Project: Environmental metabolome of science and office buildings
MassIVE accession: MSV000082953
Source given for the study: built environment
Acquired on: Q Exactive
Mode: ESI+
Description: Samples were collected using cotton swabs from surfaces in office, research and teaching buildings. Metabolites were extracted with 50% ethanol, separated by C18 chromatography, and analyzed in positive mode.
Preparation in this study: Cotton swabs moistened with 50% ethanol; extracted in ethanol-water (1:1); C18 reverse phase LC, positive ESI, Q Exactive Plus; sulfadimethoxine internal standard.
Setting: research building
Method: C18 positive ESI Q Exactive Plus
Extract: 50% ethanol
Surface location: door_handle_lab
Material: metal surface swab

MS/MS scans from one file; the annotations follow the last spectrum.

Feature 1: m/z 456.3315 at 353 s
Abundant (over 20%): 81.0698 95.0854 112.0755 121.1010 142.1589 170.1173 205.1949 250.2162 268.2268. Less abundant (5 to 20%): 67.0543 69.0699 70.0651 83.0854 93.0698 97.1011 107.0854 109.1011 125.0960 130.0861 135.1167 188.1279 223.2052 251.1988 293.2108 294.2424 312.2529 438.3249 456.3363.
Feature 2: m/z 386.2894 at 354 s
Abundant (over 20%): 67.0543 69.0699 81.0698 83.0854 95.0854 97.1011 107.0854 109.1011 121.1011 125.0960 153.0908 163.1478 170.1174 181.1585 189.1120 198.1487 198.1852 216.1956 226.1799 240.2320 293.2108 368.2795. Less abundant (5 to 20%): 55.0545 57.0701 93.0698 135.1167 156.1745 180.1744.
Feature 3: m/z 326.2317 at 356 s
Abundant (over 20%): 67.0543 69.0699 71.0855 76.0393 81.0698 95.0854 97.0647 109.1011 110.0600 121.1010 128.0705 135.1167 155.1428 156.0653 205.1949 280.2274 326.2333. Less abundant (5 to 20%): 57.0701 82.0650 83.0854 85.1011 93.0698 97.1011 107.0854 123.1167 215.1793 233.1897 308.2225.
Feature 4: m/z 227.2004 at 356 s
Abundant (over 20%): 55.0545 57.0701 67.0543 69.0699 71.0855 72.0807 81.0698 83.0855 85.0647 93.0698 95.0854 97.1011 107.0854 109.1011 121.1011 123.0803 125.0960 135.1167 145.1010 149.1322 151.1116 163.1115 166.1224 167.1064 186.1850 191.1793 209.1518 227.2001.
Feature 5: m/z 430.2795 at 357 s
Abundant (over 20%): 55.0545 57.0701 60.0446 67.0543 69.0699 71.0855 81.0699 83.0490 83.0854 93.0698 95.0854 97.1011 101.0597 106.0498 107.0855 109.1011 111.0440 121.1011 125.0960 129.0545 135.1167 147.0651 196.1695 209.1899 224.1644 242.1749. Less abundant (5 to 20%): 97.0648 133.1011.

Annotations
1 (456.3315): Best ion formula, uncertain: C25H46NO6+.
Peak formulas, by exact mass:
  67.0543 C5H7+
  69.0699 C5H9+
  70.0651 C4H8N+
  81.0698 C6H9+
  83.0854 C6H11+
  93.0698 C7H9+
  95.0854 C7H11+
  97.1011 C7H13+
  107.0854 C8H11+
  109.1011 C8H13+
  112.0755 C6H10NO+
  121.1010 C9H13+
  125.0960 C8H13O+
  130.0861 C6H12NO2+
  135.1167 C10H15+
  142.1589 C9H20N+
  170.1173 C9H16NO2+
  188.1279 C9H18NO3+
  205.1949 C15H25+
  223.2052 C15H27O+
  250.2162 C16H28NO+
  268.2268 C16H30NO2+ loss of C9H16O4
  293.2108 C18H29O3+ loss of C7H17NO3
  294.2424 C18H32NO2+ loss of C7H14O4
  312.2529 C18H34NO3+ loss of C7H12O3
  456.3363 C25H46NO6+ (precursor)
2 (386.2894): Likely formula C21H39NO5 ([M+H]+, ion C21H40NO5+).
Peak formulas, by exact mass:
  55.0545 C4H7+
  57.0701 C4H9+
  67.0543 C5H7+
  69.0699 C5H9+
  81.0698 C6H9+
  83.0854 C6H11+
  93.0698 C7H9+
  95.0854 C7H11+
  97.1011 C7H13+
  107.0854 C8H11+
  109.1011 C8H13+
  121.1011 C9H13+
  125.0960 C8H13O+
  135.1167 C10H15+
  153.0908 C9H13O2+
  156.1745 C10H22N+
  163.1478 C12H19+
  170.1174 C9H16NO2+
  180.1744 C12H22N+
  181.1585 C12H21O+
  189.1120 C9H17O4+ loss of C12H23NO
  198.1487 C11H20NO2+ loss of C10H20O3
  198.1852 C12H24NO+ loss of C9H16O4
  216.1956 C12H26NO2+ loss of C9H14O3
  226.1799 C13H24NO2+ loss of C8H16O3
  240.2320 C15H30NO+ loss of C6H10O4
  293.2108 C18H29O3+ loss of C3H11NO2
  368.2795 C21H38NO4+ loss of H2O
3 (326.2317): Likely formula C18H31NO4 ([M+H]+, ion C18H32NO4+).
Peak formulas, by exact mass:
  57.0701 C4H9+
  67.0543 C5H7+
  69.0699 C5H9+
  71.0855 C5H11+
  76.0393 C2H6NO2+
  81.0698 C6H9+
  82.0650 C5H8N+
  83.0854 C6H11+
  85.1011 C6H13+
  93.0698 C7H9+
  95.0854 C7H11+
  97.0647 C6H9O+
  97.1011 C7H13+
  107.0854 C8H11+
  109.1011 C8H13+
  110.0600 C6H8NO+
  121.1010 C9H13+
  123.1167 C9H15+
  128.0705 C6H10NO2+ loss of C12H22O2
  135.1167 C10H15+ loss of C8H17NO4
  155.1428 C10H19O+ loss of C8H13NO3
  156.0653 C7H10NO3+ loss of C11H22O
  205.1949 C15H25+ loss of C3H7NO4
  215.1793 C16H23+ loss of C2H9NO4
  233.1897 C16H25O+ loss of C2H7NO3
  280.2274 C17H30NO2+ loss of CH2O2
  308.2225 C18H30NO3+ loss of H2O
  326.2333 C18H32NO4+ (precursor)
4 (227.2004): The ion is C14H27O2+. Class: Fatty Acyls.
Peak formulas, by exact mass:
  55.0545 C4H7+ loss of C10H20O2
  57.0701 C4H9+ loss of C10H18O2
  67.0543 C5H7+ loss of C9H20O2
  69.0699 C5H9+ loss of C9H18O2
  71.0855 C5H11+ loss of C9H16O2
  81.0698 C6H9+ loss of C8H18O2
  83.0855 C6H11+ loss of C8H16O2
  85.0647 C5H9O+ loss of C9H18O
  93.0698 C7H9+ loss of C7H18O2
  95.0854 C7H11+ loss of C7H16O2
  97.1011 C7H13+ loss of C7H14O2
  107.0854 C8H11+ loss of C6H16O2
  109.1011 C8H13+ loss of C6H14O2
  121.1011 C9H13+ loss of C5H14O2
  123.0803 C8H11O+ loss of C6H16O
  125.0960 C8H13O+ loss of C6H14O
  149.1322 C11H17+ loss of C3H10O2
  191.1793 C14H23+ loss of 2 H2O
  227.2001 C14H27O2+ (precursor)
5 (430.2795): Likely formula C22H39NO7 ([M+H]+, ion C22H40NO7+). Class: Carboxylic acids and derivatives.
Peak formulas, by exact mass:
  55.0545 C4H7+
  57.0701 C4H9+
  60.0446 C2H6NO+
  67.0543 C5H7+
  69.0699 C5H9+
  71.0855 C5H11+
  81.0699 C6H9+
  83.0490 C5H7O+
  83.0854 C6H11+
  93.0698 C7H9+
  95.0854 C7H11+
  97.0648 C6H9O+
  97.1011 C7H13+
  101.0597 C5H9O2+
  106.0498 C3H8NO3+
  107.0855 C8H11+
  109.1011 C8H13+
  111.0440 C6H7O2+
  121.1011 C9H13+
  125.0960 C8H13O+
  129.0545 C6H9O3+
  133.1011 C10H13+
  135.1167 C10H15+
  147.0651 C6H11O4+
  196.1695 C12H22NO+
  209.1899 C14H25O+
  224.1644 C13H22NO2+
  242.1749 C13H24NO3+ loss of C9H16O4
